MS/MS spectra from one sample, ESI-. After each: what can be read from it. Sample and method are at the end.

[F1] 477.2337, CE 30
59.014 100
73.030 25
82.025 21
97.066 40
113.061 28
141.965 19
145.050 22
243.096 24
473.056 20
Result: Composition C22H37O11-; not identified further. (p = 0.96). tR 9.8 min.
Peaks:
  59.014 C2H3O2-
  73.030 C3H5O2-
  97.066 C6H9O-
  113.061 C6H9O2-
  145.050 C6H9O4-

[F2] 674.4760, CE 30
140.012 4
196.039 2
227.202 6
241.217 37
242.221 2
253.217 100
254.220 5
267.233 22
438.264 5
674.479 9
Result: Fragments are those of a phosphatidylethanolamine. Mass fits PE 15:0_16:1, C36H70NO8P, as [M-H]-. tR 9.9 min.
Peaks:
  227.202 C14H27O2-
  241.217 C15H29O2-
  253.217 C16H29O2-
  267.233 C17H31O2-
  674.479 precursor

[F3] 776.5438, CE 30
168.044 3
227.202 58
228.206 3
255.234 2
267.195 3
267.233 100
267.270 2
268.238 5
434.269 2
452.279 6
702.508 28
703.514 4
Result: phosphatidylcholine; PC 14:0_17:1; C39H76NO8P; [M+CH3COO]-. tR 9.9 min.
Peaks:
  227.202 C14H27O2-
  267.233 C17H31O2-
  452.279 C21H43NO7P-
  702.508 C38H73NO8P-

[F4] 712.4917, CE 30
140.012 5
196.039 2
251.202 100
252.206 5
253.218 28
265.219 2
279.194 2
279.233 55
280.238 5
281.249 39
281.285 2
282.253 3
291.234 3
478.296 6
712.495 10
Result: PE 34:3, C39H72NO8P, [M-H]-; phosphatidylethanolamine by its class-specific fragments. tR 9.9 min.
Peaks:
  140.012 C2H7NO4P-
  251.202 C16H27O2-
  253.218 C16H29O2-
  279.233 C18H31O2-
  281.249 C18H33O2-
  712.495 precursor

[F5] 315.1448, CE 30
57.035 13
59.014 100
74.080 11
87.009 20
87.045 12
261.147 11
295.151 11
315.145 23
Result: Composition C15H23O7-; not identified further. (p = 0.95). tR 9.9 min.
Peaks:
  57.035 C3H5O-
  59.014 C2H3O2-
  87.009 C3H3O3-
  87.045 C4H7O2-
  315.145 precursor

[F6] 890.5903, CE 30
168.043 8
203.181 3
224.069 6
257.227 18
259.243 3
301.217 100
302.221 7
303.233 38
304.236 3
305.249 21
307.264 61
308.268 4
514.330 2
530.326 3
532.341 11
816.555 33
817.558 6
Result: Fragments are those of a phosphatidylcholine. Mass fits PC 40:7, C48H82NO8P, as [M+CH3COO]-. tR 9.9 min.
Peaks:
  168.043 C4H11NO4P-
  224.069 C7H15NO5P-
  257.227 C19H29-
  301.217 C20H29O2-
  303.233 C20H31O2-
  305.249 C20H33O2-
  307.264 C20H35O2-
  532.341 C27H51NO7P-
  816.555 C47H79NO8P-

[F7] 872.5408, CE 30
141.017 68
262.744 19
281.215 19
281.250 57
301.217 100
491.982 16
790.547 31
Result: Unassigned. tR 10.0 min.

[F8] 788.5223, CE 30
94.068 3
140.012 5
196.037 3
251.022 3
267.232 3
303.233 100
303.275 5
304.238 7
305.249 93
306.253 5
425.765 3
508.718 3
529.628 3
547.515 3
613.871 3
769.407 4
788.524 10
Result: [M-H]- of PE 20:3_20:4, C45H76NO8P (rule-based lipid annotation). tR 10.0 min.
Peaks:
  140.012 C2H7NO4P-
  303.233 C20H31O2-
  305.249 C20H33O2-
  788.524 precursor

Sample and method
Organism or sample type: Caenorhabditis elegans
Mass spectrometer: Thermo Orbitrap ID-X Tribrid
Genotype: wild type
Medium: NGM plates with OP50, 51 mM NaCl
Material: whole worms (day 1 adults)
Method: negative mode lipidomics, C18
Time: day 1 adult
Run details: sample source: C.Elegans tissue
Project: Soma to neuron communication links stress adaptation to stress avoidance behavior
